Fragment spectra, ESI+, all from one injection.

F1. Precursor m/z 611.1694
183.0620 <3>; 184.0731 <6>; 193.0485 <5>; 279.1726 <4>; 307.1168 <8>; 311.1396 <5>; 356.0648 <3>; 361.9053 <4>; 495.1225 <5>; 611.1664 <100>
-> Not annotated. It comes off at 1101 s.

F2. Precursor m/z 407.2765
95.0486 <36> C6H7O+; 107.0852 <24> C8H11+; 109.1007 <100> C8H13+; 121.1005 <26> C9H13+; 135.1159 <25> C10H15+; 151.1113 <45> C10H15O+; 155.0694 <29> C8H11O3+; 159.1157 <30> C12H15+; 193.0488 <41> C10H9O4+; 193.1584 <58> C13H21O+
-> Ion formula C24H39O5+; adduct and structure open. It comes off at 1066 s.

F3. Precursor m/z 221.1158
147.1163 <4> C11H15+ loss of C2H2O3; 161.0957 <5> C11H13O+ loss of C2H4O2; 163.0385 <4> C9H7O3+ loss of C4H10; 165.0542 <49> C9H9O3+ loss of C4H8; 179.1061 <40> C11H15O2+ loss of C2H2O; 189.0907 <5> C12H13O2+ loss of CH4O; 203.1059 <9> C13H15O2+ loss of H2O; 211.0538 <5>; 215.0484 <6>; 221.1162 <100> precursor
-> Ion formula C13H17O3+; adduct and structure open. It comes off at 1097 s.

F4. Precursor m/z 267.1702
98.9835 <100> H4O4P+ loss of C12H24; 116.9941 <12>; 140.0100 <2>; 155.0461 <13> C4H12O4P+ loss of C8H16; 211.1086 <2>
-> C12H27O4P, seen as [M+H]+; assigned to Tributyl phosphate, CCCCOP(=O)(OCCCC)OCCCC. Likely class: Organic phosphoric acids and derivatives. It comes off at 1070 s.
Possible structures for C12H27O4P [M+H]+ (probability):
  Tributyl phosphate, CCCCOP(=O)(OCCCC)OCCCC 0.90
  none of these 0.10

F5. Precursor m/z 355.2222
57.0695 <10> C4H9+; 83.0850 <16> C6H11+; 98.9836 <15> H4O4P+; 101.0955 <31> C6H13O+; 124.9992 <7> C2H6O4P+; 143.0098 <21> C2H8O5P+; 149.0228 <9>; 199.0722 <100> C6H16O5P+ loss of C10H20O; 255.1345 <11> C10H24O5P+ loss of C6H12O; 355.2246 <15> precursor
-> Likely formula C16H35O6P ([M+H]+, ion C16H36O6P+). It comes off at 1101 s.
Possible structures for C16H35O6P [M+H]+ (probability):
  CCCCOCCOP(=O)(OCCCC)OCCOCCCC (in silico) 0.22
  none of these 0.78

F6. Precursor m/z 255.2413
57.0695 <2>; 130.1586 <100> C8H20N+ loss of C7H11NO; 131.1619 <3>; 156.1378 <17> C9H18NO+ loss of C6H13N; 255.2422 <70> precursor
-> Likely formula C15H30N2O ([M+H]+, ion C15H31N2O+). Likely class: Organic carbonic acids and derivatives. It comes off at 1081 s.
Possible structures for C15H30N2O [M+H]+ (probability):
  1,1-dibutyl-3-cyclohexylurea, CCCCN(CCCC)C(=O)NC1CCCCC1 0.32
  3-cyclohexyl-1,1-bis(2-methylpropyl)urea, CC(C)CN(CC(C)C)C(=O)NC1CCCCC1 0.17
  none of these 0.51

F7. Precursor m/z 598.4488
57.0331 <65> C3H5O+; 59.0487 <31> C3H7O+; 69.0693 <5> C5H9+; 81.0694 <13> C6H9+; 97.0641 <10> C6H9O+; 99.0798 <46> C6H11O+; 101.0955 <11> C6H13O+; 115.0747 <62> C6H11O2+; 117.0904 <19> C6H13O2+; 157.1216 <100> C9H17O2+
-> Likely formula C30H60O10 ([M+NH4]+, ion C30H64NO10+). Likely class: Organooxygen compounds. It comes off at 1093 s.
Possible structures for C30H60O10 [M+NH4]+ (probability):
  C=CCOCC(C)OCC(C)OCC(C)OCC(C)OCC(C)OCC(C)OCC(C)OCC(C)OCC(C)O (in silico) 0.18
  C=CCOC(C)COC(C)COC(C)COC(C)COC(C)COC(C)COC(C)COC(C)COC(C)CO (in silico) 0.05
  none of these 0.77

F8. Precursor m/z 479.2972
83.0486 <30> C5H7O+; 107.0850 <25> C8H11+; 109.1007 <90> C8H13+; 123.1162 <31> C9H15+; 145.1006 <46> C11H13+; 151.1114 <49> C10H15O+; 159.1164 <24> C12H15+; 187.1111 <26> C13H15O+; 193.1579 <100> C13H21O+; 205.1215 <47> C13H17O2+
-> Ion formula C27H43O7+; adduct and structure open. It comes off at 1084 s.

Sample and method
Source given for the study: environmental samples
Instrument: LTQ Orbitrap Elite
Preparation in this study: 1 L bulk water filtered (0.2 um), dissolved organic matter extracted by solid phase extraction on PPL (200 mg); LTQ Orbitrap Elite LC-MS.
Material: bulk seawater dissolved organic matter
Extract: solid phase extraction, PPL 200 mg
Title: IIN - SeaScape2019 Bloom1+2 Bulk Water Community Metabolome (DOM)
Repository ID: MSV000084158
